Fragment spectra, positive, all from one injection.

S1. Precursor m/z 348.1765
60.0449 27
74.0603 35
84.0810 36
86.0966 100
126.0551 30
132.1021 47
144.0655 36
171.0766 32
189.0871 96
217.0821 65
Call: Likely formula C14H25N3O7 ([M+H]+, ion C14H26N3O7+). (p = 0.97). Eluted at 0.9 min.
Peak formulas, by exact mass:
- 60.0449 = C2H6NO+
- 74.0603 = C3H8NO+
- 84.0810 = C5H10N+
- 86.0966 = C5H12N+
- 126.0551 = C6H8NO2+
- 132.1021 = C6H14NO2+
- 144.0655 = C6H10NO3+
- 171.0766 = C7H11N2O3+
- 189.0871 = C7H13N2O4+
- 217.0821 = C8H13N2O5+

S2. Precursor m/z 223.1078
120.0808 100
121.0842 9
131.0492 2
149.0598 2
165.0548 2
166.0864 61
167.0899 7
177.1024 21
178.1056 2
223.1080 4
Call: C11H14N2O3, seen as [M+H]+. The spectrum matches Glycyl-L-phenylalanine, NCC(=O)NC(Cc1ccccc1)C(=O)O (MSI level 2). Eluted at 0.9 min.
Peak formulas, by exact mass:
- 120.0808 = C8H10N+ phenylalanine immonium
- 131.0492 = C9H7O+ (loss of C2H8N2O2)
- 149.0598 = C9H9O2+ from *C(Cc1ccccc1)C(=O)O
- 165.0548 = C9H9O3+ (loss of C2H6N2)
- 166.0864 = C9H12NO2+ from *NC(Cc1ccccc1)C(=O)O
- 177.1024 = C10H13N2O+ (loss of CH2O2)
- 223.1080 = C11H15N2O3+ (precursor)

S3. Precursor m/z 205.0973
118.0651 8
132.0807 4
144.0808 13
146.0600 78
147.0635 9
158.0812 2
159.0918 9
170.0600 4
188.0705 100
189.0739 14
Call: Putatively Tryptophan (C11H12N2O2, [M+H]+): NC(Cc1c[nH]c2ccccc12)C(=O)O The spectrum does not separate it from O=C(O)CNCc1c[nH]c2ccccc12. Eluted at 0.9 min.
Peak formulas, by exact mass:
- 118.0651 = C8H8N+ (loss of C3H5NO2)
- 132.0807 = C9H10N+ (loss of C2H3NO2)
- 144.0808 = C10H10N+ (loss of CH3NO2)
- 146.0600 = C9H8NO+ (loss of C2H5NO)
- 159.0918 = C10H11N2+ (loss of CH2O2)
- 170.0600 = C11H8NO+ (loss of H2O + NH3)
- 188.0705 = C11H10NO2+ (loss of NH3)

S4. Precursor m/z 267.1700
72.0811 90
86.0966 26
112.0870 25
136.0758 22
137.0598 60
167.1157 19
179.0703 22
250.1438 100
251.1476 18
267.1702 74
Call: Ion formula C14H23N2O3+; adduct and structure open. (p = 1.00). Eluted at 0.9 min.
Peak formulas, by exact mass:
- 72.0811 = C4H10N+
- 86.0966 = C5H12N+
- 136.0758 = C8H10NO+
- 137.0598 = C8H9O2+
- 179.0703 = C10H11O3+ (loss of C4H12N2)
- 250.1438 = C14H20NO3+ (loss of NH3)
- 267.1702 = C14H23N2O3+ (precursor)

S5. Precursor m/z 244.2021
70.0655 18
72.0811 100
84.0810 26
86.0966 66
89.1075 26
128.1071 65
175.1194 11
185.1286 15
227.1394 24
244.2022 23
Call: Likely formula C12H25N3O2 ([M+H]+, ion C12H26N3O2+). Likely class: Carboxylic acids and derivatives. (p = 0.96). Eluted at 0.9 min.
Peak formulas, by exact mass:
- 70.0655 = C4H8N+
- 72.0811 = C4H10N+
- 84.0810 = C5H10N+
- 86.0966 = C5H12N+
- 89.1075 = C4H13N2+
- 128.1071 = C7H14NO+
- 185.1286 = C9H17N2O2+ (loss of C3H9N)
- 244.2022 = C12H26N3O2+ (precursor)
Possible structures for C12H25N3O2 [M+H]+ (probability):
- CC(=O)NC(CC(C)C)C(=O)NCCCCN (in silico), p=0.05
- CCC(C)C(NC(C)=O)C(=O)NCCCCN (in silico), p=0.05
- not listed, p=0.90

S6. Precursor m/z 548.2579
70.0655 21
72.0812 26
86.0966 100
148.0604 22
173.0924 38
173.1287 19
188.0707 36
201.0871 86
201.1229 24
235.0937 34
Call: Likely formula C22H37N5O11 ([M+H]+, ion C22H38N5O11+). (p = 0.96). Eluted at 0.9 min.
Peak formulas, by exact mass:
- 70.0655 = C4H8N+
- 72.0812 = C4H10N+
- 86.0966 = C5H12N+
- 148.0604 = C5H10NO4+
- 173.0924 = C7H13N2O3+
- 173.1287 = C8H17N2O2+
- 188.0707 = C11H10NO2+
- 201.0871 = C8H13N2O4+
- 201.1229 = C9H17N2O3+
- 235.0937 = C8H15N2O6+

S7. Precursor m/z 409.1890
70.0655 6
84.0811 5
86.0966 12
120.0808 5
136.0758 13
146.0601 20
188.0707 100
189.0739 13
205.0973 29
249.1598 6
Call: Ion formula C22H25N4O4+; adduct and structure open. (p = 1.00). Eluted at 1.0 min.
Peak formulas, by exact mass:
- 70.0655 = C4H8N+
- 84.0811 = C5H10N+
- 86.0966 = C5H12N+
- 120.0808 = C8H10N+
- 136.0758 = C8H10NO+
- 146.0601 = C9H8NO+
- 188.0707 = C11H10NO2+
- 205.0973 = C11H13N2O2+
- 249.1598 = C14H21N2O2+
Possible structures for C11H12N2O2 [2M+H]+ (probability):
- Tryptophan, NC(Cc1c[nH]c2ccccc12)C(=O)O, p=0.30
- not listed, p=0.70

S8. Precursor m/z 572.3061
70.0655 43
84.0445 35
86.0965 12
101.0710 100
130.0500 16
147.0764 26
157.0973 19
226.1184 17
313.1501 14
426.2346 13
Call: Likely formula C24H41N7O9 ([M+H]+, ion C24H42N7O9+). (p = 0.96). Eluted at 1.0 min.
Peak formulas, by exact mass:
- 70.0655 = C4H8N+
- 84.0445 = C4H6NO+
- 86.0965 = C5H12N+
- 101.0710 = C4H9N2O+
- 130.0500 = C5H8NO3+
- 147.0764 = C5H11N2O3+
- 157.0973 = C7H13N2O2+
- 226.1184 = C10H16N3O3+
- 426.2346 = C19H32N5O6+

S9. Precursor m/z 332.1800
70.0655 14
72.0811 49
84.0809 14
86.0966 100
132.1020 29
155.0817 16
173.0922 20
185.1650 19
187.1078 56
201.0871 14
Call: Likely formula C14H25N3O6 ([M+H]+, ion C14H26N3O6+). (p = 0.97). Eluted at 1.0 min.
Peak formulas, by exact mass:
- 70.0655 = C4H8N+
- 72.0811 = C4H10N+
- 84.0809 = C5H10N+
- 86.0966 = C5H12N+
- 132.1020 = C6H14NO2+
- 155.0817 = C7H11N2O2+
- 173.0922 = C7H13N2O3+
- 185.1650 = C10H21N2O+
- 187.1078 = C8H15N2O3+
- 201.0871 = C8H13N2O4+
Possible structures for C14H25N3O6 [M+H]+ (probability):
- Asp-Val-Val, CC(C)C(NC(=O)C(NC(=O)C(N)CC(=O)O)C(C)C)C(=O)O, p=0.14
- not listed, p=0.86

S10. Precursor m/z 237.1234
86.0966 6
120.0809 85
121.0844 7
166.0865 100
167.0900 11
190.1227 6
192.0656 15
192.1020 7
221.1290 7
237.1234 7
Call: Ion formula C12H17N2O3+; adduct and structure open. (p = 1.00). Eluted at 1.0 min.
Peak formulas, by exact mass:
- 86.0966 = C5H12N+
- 120.0809 = C8H10N+
- 166.0865 = C9H12NO2+ (loss of C3H5NO)
- 192.0656 = C10H10NO3+ (loss of C2H7N)
- 192.1020 = C11H14NO2+ (loss of CH3NO)
- 237.1234 = C12H17N2O3+ (precursor)
Possible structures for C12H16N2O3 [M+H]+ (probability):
- Ala-phe, CC(N)C(=O)NC(Cc1ccccc1)C(=O)O, p=0.29
- 2-(ethylcarbamoylamino)-3-phenylpropanoic acid, CCNC(=O)NC(Cc1ccccc1)C(=O)O, p=0.08
- beta-Ala-Phe, NCCC(=O)NC(Cc1ccccc1)C(=O)O, p=0.03
- not listed, p=0.60

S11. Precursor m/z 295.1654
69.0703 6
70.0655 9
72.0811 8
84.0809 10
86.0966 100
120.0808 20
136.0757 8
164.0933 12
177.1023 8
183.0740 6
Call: Ion formula C15H23N2O4+; adduct and structure open. May be an in-source fragment. (p = 1.00). Eluted at 1.0 min.
Peak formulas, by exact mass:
- 69.0703 = C5H9+
- 70.0655 = C4H8N+
- 72.0811 = C4H10N+
- 84.0809 = C5H10N+
- 86.0966 = C5H12N+
- 120.0808 = C8H10N+
- 136.0757 = C8H10NO+
- 177.1023 = C10H13N2O+

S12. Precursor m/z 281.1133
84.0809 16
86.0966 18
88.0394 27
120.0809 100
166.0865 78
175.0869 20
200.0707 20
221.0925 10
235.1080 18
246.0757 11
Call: Formula C13H16N2O5, ion [M+H]+. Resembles Asp-Phe (NC(CC(=O)O)C(=O)NC(Cc1ccccc1)C(=O)O) but not peak for peak; possibly an isomer. Eluted at 1.1 min.
Peak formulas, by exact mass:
- 88.0394 = C3H6NO2+
- 120.0809 = C8H10N+
- 166.0865 = C9H12NO2+
- 175.0869 = C10H11N2O+
- 200.0707 = C12H10NO2+ (loss of CH7NO3)
- 221.0925 = C11H13N2O3+ (loss of C2H4O2)
- 235.1080 = C12H15N2O3+ (loss of CH2O2)
- 246.0757 = C13H12NO4+ (loss of H2O + NH3)

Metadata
Source: Mus musculus
Instrument: Q Exactive
Study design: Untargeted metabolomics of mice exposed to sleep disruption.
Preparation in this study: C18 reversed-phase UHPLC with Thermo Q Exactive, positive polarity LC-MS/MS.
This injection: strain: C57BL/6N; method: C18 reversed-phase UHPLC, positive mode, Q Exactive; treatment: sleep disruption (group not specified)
Project: ONR MouseStudy
Accession: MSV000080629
